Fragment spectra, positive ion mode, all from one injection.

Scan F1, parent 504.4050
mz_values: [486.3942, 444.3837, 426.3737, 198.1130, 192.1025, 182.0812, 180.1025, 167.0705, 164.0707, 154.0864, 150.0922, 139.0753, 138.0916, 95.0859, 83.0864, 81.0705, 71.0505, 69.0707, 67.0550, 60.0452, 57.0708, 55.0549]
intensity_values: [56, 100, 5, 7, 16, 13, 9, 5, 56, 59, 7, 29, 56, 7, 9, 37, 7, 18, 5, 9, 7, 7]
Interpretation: The ion is C31H54NO4+. Estimated probability 0.96. Collision energy 27.5.
Peak formulas, by exact mass: 55.0549: C4H7+ | 57.0708: C4H9+ | 60.0452: C2H6NO+ | 67.0550: C5H7+ | 69.0707: C5H9+ | 81.0705: C6H9+ | 83.0864: C6H11+ | 95.0859: C7H11+ | 138.0916: C8H12NO+ | 139.0753: C8H11O2+ | 150.0922: C9H12NO+ | 154.0864: C8H12NO2+ | 164.0707: C9H10NO2+ | 167.0705: C9H11O3+ | 180.1025: C10H14NO2+ | 182.0812: C9H12NO3+ | 192.1025: C11H14NO2+ | 198.1130: C10H16NO3+ | 426.3737: C29H48NO+ (loss of C2H6O3) | 444.3837: C29H50NO2+ (loss of C2H4O2) | 486.3942: C31H52NO3+ (loss of H2O)

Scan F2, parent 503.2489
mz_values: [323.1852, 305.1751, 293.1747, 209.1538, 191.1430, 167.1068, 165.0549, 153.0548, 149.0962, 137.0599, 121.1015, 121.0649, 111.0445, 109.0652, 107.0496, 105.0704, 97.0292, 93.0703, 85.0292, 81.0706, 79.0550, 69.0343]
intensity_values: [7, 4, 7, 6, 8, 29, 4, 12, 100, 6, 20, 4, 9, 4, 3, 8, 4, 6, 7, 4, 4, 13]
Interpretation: The ion is C24H39O11+. Estimated probability 0.96. Collision energy 27.5.
Peak formulas, by exact mass: 69.0343: C4H5O+ | 79.0550: C6H7+ | 85.0292: C4H5O2+ | 93.0703: C7H9+ | 105.0704: C8H9+ | 111.0445: C6H7O2+ | 121.1015: C9H13+ | 137.0599: C8H9O2+ | 149.0962: C10H13O+ | 153.0548: C8H9O3+ | 167.1068: C10H15O2+ | 191.1430: C13H19O+ | 209.1538: C13H21O2+

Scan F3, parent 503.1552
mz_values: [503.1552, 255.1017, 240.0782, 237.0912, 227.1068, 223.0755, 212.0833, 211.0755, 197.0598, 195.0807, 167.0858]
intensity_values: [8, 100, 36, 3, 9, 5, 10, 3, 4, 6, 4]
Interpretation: The ion is C25H27O11+. Estimated probability 0.99. Collision energy 27.5.
Peak formulas, by exact mass: 195.0807: C14H11O+ | 197.0598: C13H9O2+ | 223.0755: C15H11O2+ | 227.1068: C15H15O2+ | 240.0782: C15H12O3+• | 255.1017: C16H15O3+ | 503.1552: precursor

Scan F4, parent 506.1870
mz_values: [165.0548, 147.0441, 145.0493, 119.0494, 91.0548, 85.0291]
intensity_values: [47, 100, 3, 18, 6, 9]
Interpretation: C21H32NO13+; most likely C21H28O13 as [M+NH4]+. No structure assigned. Estimated probability 1.00. Collision energy 27.5.
Structure candidates for C21H28O13 [M+NH4]+, most likely first: O=C(C=Cc1ccc(OC2OC(CO)C(O)C(O)C2O)cc1)OC1OC(CO)C(O)C(O)C1O (in silico), p=0.20 | other, p=0.80
Peak formulas, by exact mass: 85.0291: C4H5O2+ | 91.0548: C7H7+ | 119.0494: C8H7O+ | 147.0441: C9H7O2+ | 165.0548: C9H9O3+

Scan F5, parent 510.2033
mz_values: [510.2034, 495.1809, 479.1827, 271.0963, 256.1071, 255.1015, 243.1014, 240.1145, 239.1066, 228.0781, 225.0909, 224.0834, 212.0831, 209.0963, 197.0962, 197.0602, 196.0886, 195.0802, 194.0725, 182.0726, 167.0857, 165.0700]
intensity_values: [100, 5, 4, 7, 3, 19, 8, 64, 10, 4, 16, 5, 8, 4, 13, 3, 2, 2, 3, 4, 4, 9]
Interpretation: No annotation. Collision energy 27.5.

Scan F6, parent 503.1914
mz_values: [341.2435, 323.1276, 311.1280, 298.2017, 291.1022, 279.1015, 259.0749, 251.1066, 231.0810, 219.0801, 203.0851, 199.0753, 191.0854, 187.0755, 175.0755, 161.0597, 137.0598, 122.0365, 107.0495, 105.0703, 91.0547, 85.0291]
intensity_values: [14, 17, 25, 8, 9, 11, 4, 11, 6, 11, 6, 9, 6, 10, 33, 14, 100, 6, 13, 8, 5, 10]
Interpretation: The ion is C26H31O10+. Estimated probability 1.00. Collision energy 27.5.
Peak formulas, by exact mass: 85.0291: C4H5O2+ | 91.0547: C7H7+ | 105.0703: C8H9+ | 107.0495: C7H7O+ | 137.0598: C8H9O2+ | 161.0597: C10H9O2+ | 175.0755: C11H11O2+ | 187.0755: C12H11O2+ | 191.0854: C15H11+ | 199.0753: C13H11O2+ | 231.0810: C17H11O+ | 251.1066: C17H15O2+ | 279.1015: C18H15O3+ | 291.1022: C19H15O3+ | 311.1280: C19H19O4+

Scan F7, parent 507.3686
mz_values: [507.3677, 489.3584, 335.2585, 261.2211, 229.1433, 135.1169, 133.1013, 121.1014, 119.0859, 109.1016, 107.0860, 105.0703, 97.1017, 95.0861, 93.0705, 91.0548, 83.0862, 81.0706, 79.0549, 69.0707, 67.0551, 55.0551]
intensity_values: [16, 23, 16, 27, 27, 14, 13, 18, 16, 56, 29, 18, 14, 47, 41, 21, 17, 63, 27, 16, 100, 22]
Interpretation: The ion is C30H51O6+. Estimated probability 0.99. Collision energy 27.5.
Peak formulas, by exact mass: 55.0551: C4H7+ | 67.0551: C5H7+ | 69.0707: C5H9+ | 79.0549: C6H7+ | 81.0706: C6H9+ | 83.0862: C6H11+ | 91.0548: C7H7+ | 93.0705: C7H9+ | 95.0861: C7H11+ | 97.1017: C7H13+ | 105.0703: C8H9+ | 107.0860: C8H11+ | 109.1016: C8H13+ | 119.0859: C9H11+ | 121.1014: C9H13+ | 133.1013: C10H13+ | 135.1169: C10H15+ | 229.1433: C12H21O4+ | 335.2585: C21H35O3+ | 489.3584: C30H49O5+ (loss of H2O) | 507.3677: precursor

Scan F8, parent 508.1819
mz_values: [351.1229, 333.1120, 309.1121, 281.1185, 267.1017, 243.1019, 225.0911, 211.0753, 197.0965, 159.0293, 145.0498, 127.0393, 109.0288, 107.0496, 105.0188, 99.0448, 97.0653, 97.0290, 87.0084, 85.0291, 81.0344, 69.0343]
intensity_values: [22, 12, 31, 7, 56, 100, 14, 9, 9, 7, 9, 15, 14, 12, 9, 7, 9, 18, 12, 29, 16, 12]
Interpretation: C24H30NO11+; most likely C24H26O11 as [M+NH4]+. No structure assigned. Estimated probability 0.96. Collision energy 27.5.
Peak formulas, by exact mass: 69.0343: C4H5O+ | 81.0344: C5H5O+ | 85.0291: C4H5O2+ | 87.0084: C3H3O3+ | 97.0290: C5H5O2+ | 97.0653: C6H9O+ | 99.0448: C5H7O2+ | 105.0188: C3H5O4+ | 107.0496: C7H7O+ | 109.0288: C6H5O2+ | 127.0393: C6H7O3+ | 145.0498: C6H9O4+ | 159.0293: C6H7O5+ | 197.0965: C14H13O+ | 211.0753: C14H11O2+ | 225.0911: C15H13O2+ | 243.1019: C15H15O3+ | 267.1017: C17H15O3+ | 281.1185: C18H17O3+ | 351.1229: C21H19O5+

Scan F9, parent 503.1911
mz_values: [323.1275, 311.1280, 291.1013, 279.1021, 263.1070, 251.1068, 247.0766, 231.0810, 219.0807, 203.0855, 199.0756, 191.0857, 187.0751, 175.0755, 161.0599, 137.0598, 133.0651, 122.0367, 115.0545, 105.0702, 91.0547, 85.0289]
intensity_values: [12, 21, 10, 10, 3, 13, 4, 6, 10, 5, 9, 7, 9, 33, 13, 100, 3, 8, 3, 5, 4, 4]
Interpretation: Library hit: Dehydrodiconiferyl alcohol 4-O-beta-D-glucopyranoside; C26H32O11; [M+H-H2O]+; COc1cc(C2Oc3c(OC)cc(C=CCO)cc3C2CO)ccc1OC1OC(CO)C(O)C(O)C1O. Regioisomers cannot be ruled out by MS2. Collision energy 27.5.
Peak formulas, by exact mass: 85.0289: C4H5O2+ | 105.0702: C8H9+ | 133.0651: C9H9O+ | 137.0598: C8H9O2+ | 161.0599: C10H9O2+ | 175.0755: C11H11O2+ | 187.0751: C12H11O2+ | 191.0857: C15H11+ | 199.0756: C13H11O2+ | 203.0855: C16H11+ | 219.0807: C16H11O+ | 231.0810: C17H11O+ | 247.0766: C17H11O2+ | 251.1068: C17H15O2+ | 263.1070: C18H15O2+ | 279.1021: C18H15O3+ | 311.1280: C19H19O4+

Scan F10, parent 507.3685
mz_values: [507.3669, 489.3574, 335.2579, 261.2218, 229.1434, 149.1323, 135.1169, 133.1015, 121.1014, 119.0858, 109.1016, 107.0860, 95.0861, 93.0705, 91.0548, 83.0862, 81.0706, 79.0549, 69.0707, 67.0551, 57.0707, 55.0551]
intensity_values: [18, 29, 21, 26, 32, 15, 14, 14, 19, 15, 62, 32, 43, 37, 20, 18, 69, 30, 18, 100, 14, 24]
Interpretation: The ion is C30H51O6+. Estimated probability 0.99. Collision energy 27.5.
Peak formulas, by exact mass: 55.0551: C4H7+ | 57.0707: C4H9+ | 67.0551: C5H7+ | 69.0707: C5H9+ | 79.0549: C6H7+ | 81.0706: C6H9+ | 83.0862: C6H11+ | 91.0548: C7H7+ | 93.0705: C7H9+ | 95.0861: C7H11+ | 107.0860: C8H11+ | 109.1016: C8H13+ | 119.0858: C9H11+ | 121.1014: C9H13+ | 133.1015: C10H13+ | 135.1169: C10H15+ | 149.1323: C11H17+ | 229.1434: C12H21O4+ | 261.2218: C18H29O+ | 507.3669: precursor

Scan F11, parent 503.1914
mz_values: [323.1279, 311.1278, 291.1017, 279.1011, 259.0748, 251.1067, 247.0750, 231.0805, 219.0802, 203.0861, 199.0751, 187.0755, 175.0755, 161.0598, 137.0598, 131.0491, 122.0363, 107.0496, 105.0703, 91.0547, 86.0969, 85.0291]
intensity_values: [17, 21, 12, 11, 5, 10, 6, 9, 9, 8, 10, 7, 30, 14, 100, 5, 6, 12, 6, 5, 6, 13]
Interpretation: The ion is C26H31O10+. Estimated probability 1.00. Collision energy 27.5.
Peak formulas, by exact mass: 85.0291: C4H5O2+ | 91.0547: C7H7+ | 105.0703: C8H9+ | 107.0496: C7H7O+ | 131.0491: C9H7O+ | 137.0598: C8H9O2+ | 161.0598: C10H9O2+ | 175.0755: C11H11O2+ | 187.0755: C12H11O2+ | 199.0751: C13H11O2+ | 203.0861: C16H11+ | 231.0805: C17H11O+ | 251.1067: C17H15O2+ | 291.1017: C19H15O3+ | 311.1278: C19H19O4+ | 323.1279: C20H19O4+

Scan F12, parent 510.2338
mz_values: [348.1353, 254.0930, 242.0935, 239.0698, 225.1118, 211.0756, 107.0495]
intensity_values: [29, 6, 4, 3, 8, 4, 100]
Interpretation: C25H36NO10+; most likely C25H32O10 as [M+NH4]+. No structure assigned. Estimated probability 0.92. Collision energy 27.5.
Peak formulas, by exact mass: 107.0495: C7H7O+

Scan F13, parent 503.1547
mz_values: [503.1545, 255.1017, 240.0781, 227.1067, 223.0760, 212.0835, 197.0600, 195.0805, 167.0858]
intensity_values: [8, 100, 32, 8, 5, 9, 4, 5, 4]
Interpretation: The ion is C25H27O11+. Estimated probability 0.99. Collision energy 27.5.
Peak formulas, by exact mass: 167.0858: C13H11+ | 195.0805: C14H11O+ | 197.0600: C13H9O2+ | 223.0760: C15H11O2+ | 227.1067: C15H15O2+ | 240.0781: C15H12O3+• | 255.1017: C16H15O3+ | 503.1545: precursor

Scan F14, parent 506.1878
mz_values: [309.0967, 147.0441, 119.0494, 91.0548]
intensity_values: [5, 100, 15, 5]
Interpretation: C21H32NO13+; most likely C21H28O13 as [M+NH4]+. No structure assigned. Estimated probability 0.97. Collision energy 27.5.
Structure candidates for C21H28O13 [M+NH4]+, most likely first: O=C(C=Cc1ccc(OC2OC(CO)C(O)C(O)C2O)cc1)OC1OC(CO)C(O)C(O)C1O (in silico), p=0.20 | other, p=0.80
Peak formulas, by exact mass: 91.0548: C7H7+ | 119.0494: C8H7O+ | 147.0441: C9H7O2+

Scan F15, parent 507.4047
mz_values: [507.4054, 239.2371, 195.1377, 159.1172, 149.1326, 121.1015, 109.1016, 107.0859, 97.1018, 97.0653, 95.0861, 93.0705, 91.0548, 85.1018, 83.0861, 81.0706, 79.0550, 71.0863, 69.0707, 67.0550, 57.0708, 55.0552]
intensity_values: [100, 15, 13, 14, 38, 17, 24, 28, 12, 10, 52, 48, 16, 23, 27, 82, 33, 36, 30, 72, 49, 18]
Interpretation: Ion formula probably C31H55O5+. Collision energy 27.5.
Peak formulas, by exact mass: 55.0552: C4H7+ | 57.0708: C4H9+ | 67.0550: C5H7+ | 69.0707: C5H9+ | 71.0863: C5H11+ | 79.0550: C6H7+ | 81.0706: C6H9+ | 83.0861: C6H11+ | 85.1018: C6H13+ | 91.0548: C7H7+ | 93.0705: C7H9+ | 95.0861: C7H11+ | 97.0653: C6H9O+ | 97.1018: C7H13+ | 107.0859: C8H11+ | 109.1016: C8H13+ | 121.1015: C9H13+ | 149.1326: C11H17+ | 159.1172: C12H15+ | 195.1377: C12H19O2+ | 239.2371: C16H31O+ | 507.4054: precursor

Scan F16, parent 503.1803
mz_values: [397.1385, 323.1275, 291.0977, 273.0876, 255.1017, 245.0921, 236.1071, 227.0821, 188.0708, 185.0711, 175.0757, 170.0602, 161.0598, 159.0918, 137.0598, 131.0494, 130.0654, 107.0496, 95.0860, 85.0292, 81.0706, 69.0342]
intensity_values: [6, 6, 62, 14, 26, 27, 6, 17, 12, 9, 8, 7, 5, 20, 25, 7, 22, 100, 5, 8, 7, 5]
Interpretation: C28H27N2O7+; most likely C28H26N2O7 as [M+H]+. No structure assigned. Estimated probability 0.91. Collision energy 27.5.
Peak formulas, by exact mass: 69.0342: C4H5O+ | 81.0706: C6H9+ | 85.0292: C4H5O2+ | 95.0860: C7H11+ | 107.0496: C7H7O+ | 130.0654: C9H8N+ | 131.0494: C9H7O+ | 137.0598: C8H9O2+ | 159.0918: C10H11N2+ | 161.0598: C10H9O2+ | 170.0602: C11H8NO+ | 175.0757: C11H11O2+ | 185.0711: C11H9N2O+ | 188.0708: C11H10NO2+ | 227.0821: C13H11N2O2+ | 236.1071: C16H14NO+ | 245.0921: C13H13N2O3+ | 255.1017: C16H15O3+ | 273.0876: C14H13N2O4+ | 291.0977: C14H15N2O5+

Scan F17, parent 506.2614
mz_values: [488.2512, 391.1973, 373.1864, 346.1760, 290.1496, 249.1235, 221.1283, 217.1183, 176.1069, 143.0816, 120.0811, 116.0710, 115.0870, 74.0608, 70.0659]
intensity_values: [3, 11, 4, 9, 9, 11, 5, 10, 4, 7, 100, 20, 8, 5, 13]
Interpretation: C24H36N5O7+; most likely C24H35N5O7 as [M+H]+. No structure assigned. Estimated probability 0.99. Collision energy 27.5.
Structure candidates for C24H35N5O7 [M+H]+, most likely first: CC(N)C(=O)NC(C)C(=O)NC(Cc1ccccc1)C(=O)NC(C(=O)N1CCCC1C(=O)O)C(C)O (in silico), p=0.16 | other, p=0.84
Peak formulas, by exact mass: 70.0659: C4H8N+ | 74.0608: C3H8NO+ | 115.0870: C5H11N2O+ | 116.0710: C5H10NO2+ | 120.0811: C8H10N+ | 143.0816: C6H11N2O2+ | 176.1069: C11H14NO+ | 217.1183: C9H17N2O4+ | 221.1283: C12H17N2O2+ | 249.1235: C13H17N2O3+

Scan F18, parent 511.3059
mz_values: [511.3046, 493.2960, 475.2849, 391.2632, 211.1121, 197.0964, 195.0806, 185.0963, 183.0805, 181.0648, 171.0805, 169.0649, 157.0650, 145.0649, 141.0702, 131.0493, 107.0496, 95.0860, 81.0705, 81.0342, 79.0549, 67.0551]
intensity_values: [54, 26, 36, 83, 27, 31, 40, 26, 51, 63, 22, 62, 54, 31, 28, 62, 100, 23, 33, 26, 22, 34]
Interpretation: The ion is C31H43O6+. Estimated probability 0.91. Collision energy 27.5.
Peak formulas, by exact mass: 67.0551: C5H7+ | 79.0549: C6H7+ | 81.0342: C5H5O+ | 81.0705: C6H9+ | 95.0860: C7H11+ | 107.0496: C7H7O+ | 131.0493: C9H7O+ | 141.0702: C11H9+ | 145.0649: C10H9O+ | 157.0650: C11H9O+ | 169.0649: C12H9O+ | 171.0805: C12H11O+ | 181.0648: C13H9O+ | 183.0805: C13H11O+ | 185.0963: C13H13O+ | 195.0806: C14H11O+ | 197.0964: C14H13O+ | 211.1121: C15H15O+ | 391.2632: C27H35O2+ | 475.2849: C31H39O4+ (loss of 2 H2O) | 493.2960: C31H41O5+ (loss of H2O) | 511.3046: precursor

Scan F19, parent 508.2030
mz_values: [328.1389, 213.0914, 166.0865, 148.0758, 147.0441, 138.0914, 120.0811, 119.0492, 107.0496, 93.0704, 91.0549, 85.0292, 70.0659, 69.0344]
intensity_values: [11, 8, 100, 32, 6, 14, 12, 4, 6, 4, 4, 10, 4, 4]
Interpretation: C21H34NO13+; most likely C21H33NO13 as [M+H]+. No structure assigned. Estimated probability 0.95. Collision energy 27.5.
Peak formulas, by exact mass: 69.0344: C4H5O+ | 85.0292: C4H5O2+ | 107.0496: C7H7O+ | 120.0811: C8H10N+ | 138.0914: C8H12NO+ | 147.0441: C9H7O2+ | 148.0758: C9H10NO+ | 166.0865: C9H12NO2+ | 213.0914: C14H13O2+

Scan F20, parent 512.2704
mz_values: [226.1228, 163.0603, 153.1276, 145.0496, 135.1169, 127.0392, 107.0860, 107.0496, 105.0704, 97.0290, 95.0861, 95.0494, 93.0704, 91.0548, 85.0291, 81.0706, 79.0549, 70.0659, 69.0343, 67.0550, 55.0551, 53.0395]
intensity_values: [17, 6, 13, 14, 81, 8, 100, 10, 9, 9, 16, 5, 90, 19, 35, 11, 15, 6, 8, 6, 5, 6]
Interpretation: C22H42NO12+; most likely C22H38O12 as [M+NH4]+. No structure assigned. Estimated probability 0.96. Collision energy 27.5.
Peak formulas, by exact mass: 53.0395: C4H5+ | 55.0551: C4H7+ | 67.0550: C5H7+ | 69.0343: C4H5O+ | 79.0549: C6H7+ | 81.0706: C6H9+ | 85.0291: C4H5O2+ | 91.0548: C7H7+ | 93.0704: C7H9+ | 95.0494: C6H7O+ | 95.0861: C7H11+ | 97.0290: C5H5O2+ | 105.0704: C8H9+ | 107.0496: C7H7O+ | 107.0860: C8H11+ | 127.0392: C6H7O3+ | 135.1169: C10H15+ | 145.0496: C6H9O4+ | 153.1276: C10H17O+ | 163.0603: C6H11O5+ | 226.1228: C15H16NO+

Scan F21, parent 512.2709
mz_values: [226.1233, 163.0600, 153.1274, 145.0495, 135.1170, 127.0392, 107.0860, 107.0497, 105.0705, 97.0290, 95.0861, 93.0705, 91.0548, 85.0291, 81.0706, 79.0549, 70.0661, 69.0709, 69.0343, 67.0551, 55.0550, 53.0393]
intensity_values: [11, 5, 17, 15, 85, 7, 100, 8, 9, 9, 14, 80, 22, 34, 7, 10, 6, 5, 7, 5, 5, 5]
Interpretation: C22H42NO12+; most likely C22H38O12 as [M+NH4]+. No structure assigned. Estimated probability 0.96. Collision energy 27.5.
Peak formulas, by exact mass: 53.0393: C4H5+ | 55.0550: C4H7+ | 67.0551: C5H7+ | 69.0343: C4H5O+ | 69.0709: C5H9+ | 79.0549: C6H7+ | 81.0706: C6H9+ | 85.0291: C4H5O2+ | 91.0548: C7H7+ | 93.0705: C7H9+ | 95.0861: C7H11+ | 97.0290: C5H5O2+ | 105.0705: C8H9+ | 107.0497: C7H7O+ | 107.0860: C8H11+ | 127.0392: C6H7O3+ | 135.1170: C10H15+ | 145.0495: C6H9O4+ | 153.1274: C10H17O+ | 163.0600: C6H11O5+ | 226.1233: C15H16NO+

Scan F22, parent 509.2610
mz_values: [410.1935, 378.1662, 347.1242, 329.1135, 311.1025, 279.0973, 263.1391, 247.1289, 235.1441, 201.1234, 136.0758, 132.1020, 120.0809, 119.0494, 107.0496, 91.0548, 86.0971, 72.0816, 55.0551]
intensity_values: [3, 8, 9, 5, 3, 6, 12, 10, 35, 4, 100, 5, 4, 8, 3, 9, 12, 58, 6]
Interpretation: C24H37N4O8+; most likely C24H36N4O8 as [M+H]+. No structure assigned. Estimated probability 0.96. Collision energy 27.5.
Structure candidates for C24H36N4O8 [M+H]+, most likely first: CC(C)C(NC(=O)C(N)Cc1ccc(O)cc1)C(=O)NC(C(=O)NC(CCC(=O)O)C(=O)O)C(C)C (in silico), p=0.08 | CC(C)C(N)C(=O)NC(Cc1ccc(O)cc1)C(=O)NC(C(=O)NC(CCC(=O)O)C(=O)O)C(C)C (in silico), p=0.04 | other, p=0.88
Peak formulas, by exact mass: 55.0551: C4H7+ | 72.0816: C4H10N+ | 86.0971: C5H12N+ | 91.0548: C7H7+ | 119.0494: C8H7O+ | 120.0809: C8H10N+ | 132.1020: C6H14NO2+ | 136.0758: C8H10NO+ | 201.1234: C9H17N2O3+ | 235.1441: C13H19N2O2+ | 247.1289: C10H19N2O5+ | 263.1391: C14H19N2O3+ | 347.1242: C17H19N2O6+ | 378.1662: C18H24N3O6+

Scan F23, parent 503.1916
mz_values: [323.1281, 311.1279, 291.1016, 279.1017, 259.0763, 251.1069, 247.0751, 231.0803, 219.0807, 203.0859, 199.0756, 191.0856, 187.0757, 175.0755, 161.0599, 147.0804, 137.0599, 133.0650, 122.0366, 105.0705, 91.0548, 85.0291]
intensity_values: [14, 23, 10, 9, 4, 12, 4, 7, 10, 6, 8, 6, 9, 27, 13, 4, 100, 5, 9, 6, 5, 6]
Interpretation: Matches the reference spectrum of Dehydrodiconiferyl alcohol 4-O-beta-D-glucopyranoside. Formula C26H32O11, ion [M+H-H2O]+, structure COc1cc(C2Oc3c(OC)cc(C=CCO)cc3C2CO)ccc1OC1OC(CO)C(O)C(O)C1O. No standard was run, so an isomer is possible. Collision energy 27.5.
Peak formulas, by exact mass: 85.0291: C4H5O2+ | 105.0705: C8H9+ | 133.0650: C9H9O+ | 137.0599: C8H9O2+ | 147.0804: C10H11O+ | 161.0599: C10H9O2+ | 175.0755: C11H11O2+ | 187.0757: C12H11O2+ | 191.0856: C15H11+ | 199.0756: C13H11O2+ | 203.0859: C16H11+ | 219.0807: C16H11O+ | 231.0803: C17H11O+ | 251.1069: C17H15O2+ | 259.0763: C18H11O2+ | 279.1017: C18H15O3+ | 291.1016: C19H15O3+ | 311.1279: C19H19O4+ | 323.1281: C20H19O4+

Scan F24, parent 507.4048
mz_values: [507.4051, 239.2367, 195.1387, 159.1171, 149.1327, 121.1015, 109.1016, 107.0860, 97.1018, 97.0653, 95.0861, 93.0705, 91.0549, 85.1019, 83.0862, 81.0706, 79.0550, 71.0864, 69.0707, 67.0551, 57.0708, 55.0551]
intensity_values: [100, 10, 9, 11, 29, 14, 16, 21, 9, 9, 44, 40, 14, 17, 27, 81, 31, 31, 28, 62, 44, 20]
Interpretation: Ion formula probably C31H55O5+. Collision energy 27.5.
Peak formulas, by exact mass: 55.0551: C4H7+ | 57.0708: C4H9+ | 67.0551: C5H7+ | 69.0707: C5H9+ | 71.0864: C5H11+ | 79.0550: C6H7+ | 81.0706: C6H9+ | 83.0862: C6H11+ | 85.1019: C6H13+ | 91.0549: C7H7+ | 93.0705: C7H9+ | 95.0861: C7H11+ | 97.0653: C6H9O+ | 97.1018: C7H13+ | 107.0860: C8H11+ | 109.1016: C8H13+ | 121.1015: C9H13+ | 149.1327: C11H17+ | 159.1171: C12H15+ | 195.1387: C12H19O2+ | 239.2367: C16H31O+ | 507.4051: precursor

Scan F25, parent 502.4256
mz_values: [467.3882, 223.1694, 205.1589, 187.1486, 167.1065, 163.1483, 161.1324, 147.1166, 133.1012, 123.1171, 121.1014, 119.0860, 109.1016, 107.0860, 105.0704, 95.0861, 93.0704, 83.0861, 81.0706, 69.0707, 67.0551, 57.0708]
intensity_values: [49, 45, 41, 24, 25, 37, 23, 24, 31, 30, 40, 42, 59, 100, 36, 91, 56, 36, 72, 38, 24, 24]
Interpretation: The ion is C32H56NO3+. Estimated probability 0.97. Collision energy 27.5.
Peak formulas, by exact mass: 57.0708: C4H9+ | 67.0551: C5H7+ | 69.0707: C5H9+ | 81.0706: C6H9+ | 83.0861: C6H11+ | 93.0704: C7H9+ | 95.0861: C7H11+ | 105.0704: C8H9+ | 107.0860: C8H11+ | 109.1016: C8H13+ | 119.0860: C9H11+ | 121.1014: C9H13+ | 123.1171: C9H15+ | 133.1012: C10H13+ | 147.1166: C11H15+ | 161.1324: C12H17+ | 163.1483: C12H19+ | 167.1065: C10H15O2+ | 187.1486: C14H19+ | 205.1589: C14H21O+ | 223.1694: C14H23O2+

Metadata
Study organism: Bletilla striata
Mass spectrometer: Q Exactive
Title: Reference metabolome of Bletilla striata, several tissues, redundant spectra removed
